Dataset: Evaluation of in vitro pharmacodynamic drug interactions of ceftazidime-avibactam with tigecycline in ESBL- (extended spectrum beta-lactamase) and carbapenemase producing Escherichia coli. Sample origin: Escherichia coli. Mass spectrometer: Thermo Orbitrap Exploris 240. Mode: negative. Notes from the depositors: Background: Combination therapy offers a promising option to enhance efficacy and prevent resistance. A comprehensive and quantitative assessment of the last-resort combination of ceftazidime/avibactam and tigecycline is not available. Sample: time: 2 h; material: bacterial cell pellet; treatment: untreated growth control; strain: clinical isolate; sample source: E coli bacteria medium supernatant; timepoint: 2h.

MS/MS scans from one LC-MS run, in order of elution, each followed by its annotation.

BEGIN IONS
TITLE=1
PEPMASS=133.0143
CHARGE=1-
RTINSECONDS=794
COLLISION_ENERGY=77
43.019 11 C2H3O- (C2H2O4 lost)
71.014 78 C3H3O2- (CH2O3 lost)
72.993 16 C2HO3- (C2H4O2 lost)
89.025 10 C3H5O3- (CO2 lost)
115.004 100 C4H3O4- (H2O lost)
133.015 37 precursor
END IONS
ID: C4H6O5, seen as [M-H]-. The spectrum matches Malic acid, O=C(O)CC(O)C(=O)O (MSI level 2).

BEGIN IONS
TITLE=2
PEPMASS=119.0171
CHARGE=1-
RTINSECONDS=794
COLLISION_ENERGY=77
59.967 10
60.975 17 CHOS- (C3H6O lost)
76.970 73 CHO2S- (C3H6 lost)
101.007 10 C4H5OS- (H2O lost)
106.869 5
119.017 100 precursor
END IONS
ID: Ion formula probably C4H7O2S-. Likely class: Sulfonyls.

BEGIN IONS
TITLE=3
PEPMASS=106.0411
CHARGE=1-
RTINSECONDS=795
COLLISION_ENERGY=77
41.015 96
59.997 18
65.015 29 C3HN2- (C2H3N lost)
106.041 100 precursor
END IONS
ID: Likely formula C5H5N3 ([M-H]-, ion C5H4N3-).

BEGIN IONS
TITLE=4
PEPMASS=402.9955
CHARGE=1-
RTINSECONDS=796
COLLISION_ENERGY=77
78.959 100 O3P- metaphosphate
96.970 4
111.020 17 C4H3N2O2- from *n1ccc(=O)[nH]c1=O
158.926 41
272.958 9 C5H7O9P2- (C4H6N2O3 lost)
384.985 6 C9H11N2O11P2- (H2O lost)
402.996 9 precursor
END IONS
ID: [M-H]-, C9H14N2O12P2, O=c1ccn(C2OC(COP(=O)(O)OP(=O)(O)O)C(O)C2O)c(=O)[nH]1, Uridine 5'-diphosphate [level 2]

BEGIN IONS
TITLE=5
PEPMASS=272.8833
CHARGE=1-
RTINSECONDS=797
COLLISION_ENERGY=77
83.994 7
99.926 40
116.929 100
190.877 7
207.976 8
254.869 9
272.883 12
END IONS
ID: Unassigned.

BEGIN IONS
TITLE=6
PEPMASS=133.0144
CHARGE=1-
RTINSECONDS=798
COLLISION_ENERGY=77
43.019 12 C2H3O- (C2H2O4 lost)
71.014 69 C3H3O2- (CH2O3 lost)
72.993 18 C2HO3- (C2H4O2 lost)
89.025 13 C3H5O3- (CO2 lost)
113.866 6
115.004 100 C4H3O4- (H2O lost)
133.015 61 precursor
END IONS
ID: Putatively Malic acid (C4H6O5, [M-H]-): O=C(O)CC(O)C(=O)O Regioisomers cannot be ruled out by MS2.

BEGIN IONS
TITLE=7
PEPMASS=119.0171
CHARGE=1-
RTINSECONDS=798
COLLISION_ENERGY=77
59.968 5
60.975 9 CHOS- (C3H6O lost)
76.970 66 CHO2S- (C3H6 lost)
94.981 5
101.007 9 C4H5OS- (H2O lost)
110.006 5
119.017 100 precursor
END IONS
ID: Ion formula probably C4H7O2S-.

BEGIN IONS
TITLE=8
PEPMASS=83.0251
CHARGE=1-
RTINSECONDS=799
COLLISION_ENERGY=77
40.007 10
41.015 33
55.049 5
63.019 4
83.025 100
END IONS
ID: Ion formula C3H3N2O-; adduct and structure open.
Chance of each structure for C3H4N2O [M-H]-: 1,3-Dihydroimidazol-2-one, O=c1[nH]cc[nH]1: 28%; 4H-1,3-oxazol-5-imine, N=C1CN=CO1: 5%; Cyanoacetamide, N#CCC(N)=O: 5%; none of these: 62%

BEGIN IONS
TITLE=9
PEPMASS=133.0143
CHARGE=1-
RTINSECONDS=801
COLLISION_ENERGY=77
43.019 13 C2H3O- (C2H2O4 lost)
56.963 7
71.014 60 C3H3O2- (CH2O3 lost)
72.993 9 C2HO3- (C2H4O2 lost)
80.073 6
89.025 13 C3H5O3- (CO2 lost)
115.004 100 C4H3O4- (H2O lost)
133.015 33 precursor
END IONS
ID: [M-H]- of Malic acid (C4H6O5); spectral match. O=C(O)CC(O)C(=O)O Isomers are not excluded.

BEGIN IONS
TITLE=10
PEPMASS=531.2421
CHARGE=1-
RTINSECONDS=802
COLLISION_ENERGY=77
88.041 52 C3H6NO2-
198.091 49 C11H10N4-•
216.097 33 C6H12N6O3-•
513.232 33 C21H33N6O9- (H2O lost)
514.200 31
531.241 100 precursor
END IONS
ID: Likely formula C21H36N6O10 ([M-H]-, ion C21H35N6O10-).

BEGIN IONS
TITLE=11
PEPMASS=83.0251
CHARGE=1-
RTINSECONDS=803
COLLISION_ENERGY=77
40.007 5
41.015 38
68.002 7 C2N2O-•
83.025 100 precursor
END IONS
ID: Likely formula C3H4N2O ([M-H]-, ion C3H3N2O-).
Chance of each structure for C3H4N2O [M-H]-: N-cyanoacetamide, CC(=O)NC#N: 43%; none of these: 57%

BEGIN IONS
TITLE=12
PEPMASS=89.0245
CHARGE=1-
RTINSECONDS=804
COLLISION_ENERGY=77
43.019 33 C2H3O- (CH2O2 lost)
48.911 8
49.941 8
89.024 100 precursor
END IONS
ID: Ion formula C3H5O3-; adduct and structure open.

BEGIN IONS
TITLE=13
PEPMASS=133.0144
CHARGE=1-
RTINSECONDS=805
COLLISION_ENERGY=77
41.003 7 C2HO- (C2H4O4 lost)
43.019 12 C2H3O- (C2H2O4 lost)
71.014 61 C3H3O2- (CH2O3 lost)
72.993 13 C2HO3- (C2H4O2 lost)
84.958 5
89.025 9 C3H5O3- (CO2 lost)
115.004 100 C4H3O4- (H2O lost)
133.015 43 precursor
END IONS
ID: Neutral formula C4H6O5 ([M-H]-); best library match Malic acid, SMILES O=C(O)CC(O)C(=O)O.

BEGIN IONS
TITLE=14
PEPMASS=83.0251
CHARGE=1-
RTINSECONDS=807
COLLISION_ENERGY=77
40.007 4
41.015 31
41.999 6 CNO- (C2H3N lost)
68.002 5 C2N2O-•
83.025 100 precursor
END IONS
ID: Likely formula C3H4N2O ([M-H]-, ion C3H3N2O-).
Chance of each structure for C3H4N2O [M-H]-: N-cyanoacetamide, CC(=O)NC#N: 43%; none of these: 57%

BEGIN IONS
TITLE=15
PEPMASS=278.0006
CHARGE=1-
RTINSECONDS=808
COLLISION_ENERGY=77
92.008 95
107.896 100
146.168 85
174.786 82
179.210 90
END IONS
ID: Not annotated.

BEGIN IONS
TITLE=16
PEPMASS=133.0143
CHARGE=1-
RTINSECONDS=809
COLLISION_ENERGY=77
41.003 5 C2HO- (C2H4O4 lost)
43.019 9 C2H3O- (C2H2O4 lost)
71.014 63 C3H3O2- (CH2O3 lost)
72.993 17 C2HO3- (C2H4O2 lost)
89.025 8 C3H5O3- (CO2 lost)
115.004 100 C4H3O4- (H2O lost)
133.014 38 precursor
END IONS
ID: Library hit: Malic acid; C4H6O5; [M-H]-; O=C(O)CC(O)C(=O)O. Isomers are not excluded.

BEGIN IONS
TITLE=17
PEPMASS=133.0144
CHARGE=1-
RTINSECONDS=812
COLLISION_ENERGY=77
43.019 8 C2H3O- (C2H2O4 lost)
71.014 50 C3H3O2- (CH2O3 lost)
72.993 9 C2HO3- (C2H4O2 lost)
89.025 8 C3H5O3- (CO2 lost)
115.004 100 C4H3O4- (H2O lost)
133.014 49 precursor
END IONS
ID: C4H6O5, seen as [M-H]-. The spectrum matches Malic acid, O=C(O)CC(O)C(=O)O (MSI level 2).

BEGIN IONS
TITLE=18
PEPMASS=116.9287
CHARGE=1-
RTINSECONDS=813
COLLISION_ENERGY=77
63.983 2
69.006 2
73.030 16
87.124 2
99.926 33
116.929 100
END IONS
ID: No annotation.

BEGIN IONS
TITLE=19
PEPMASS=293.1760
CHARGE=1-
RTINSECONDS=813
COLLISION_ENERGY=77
65.023 8
68.906 9
74.001 9
78.959 9
103.135 9
220.146 67 C14H20O2-•
221.155 100 C14H21O2- (C3H4O2 lost)
236.106 73 C13H16O4-•
END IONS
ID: Formula only (level 4): ion C17H25O4-; adduct uncertain.

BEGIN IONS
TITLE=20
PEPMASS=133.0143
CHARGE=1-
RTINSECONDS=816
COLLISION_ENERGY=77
43.019 10 C2H3O- (C2H2O4 lost)
71.014 45 C3H3O2- (CH2O3 lost)
72.993 12 C2HO3- (C2H4O2 lost)
89.025 7 C3H5O3- (CO2 lost)
115.004 100 C4H3O4- (H2O lost)
133.014 48 precursor
END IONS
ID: Neutral formula C4H6O5 ([M-H]-); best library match Malic acid, SMILES O=C(O)CC(O)C(=O)O.
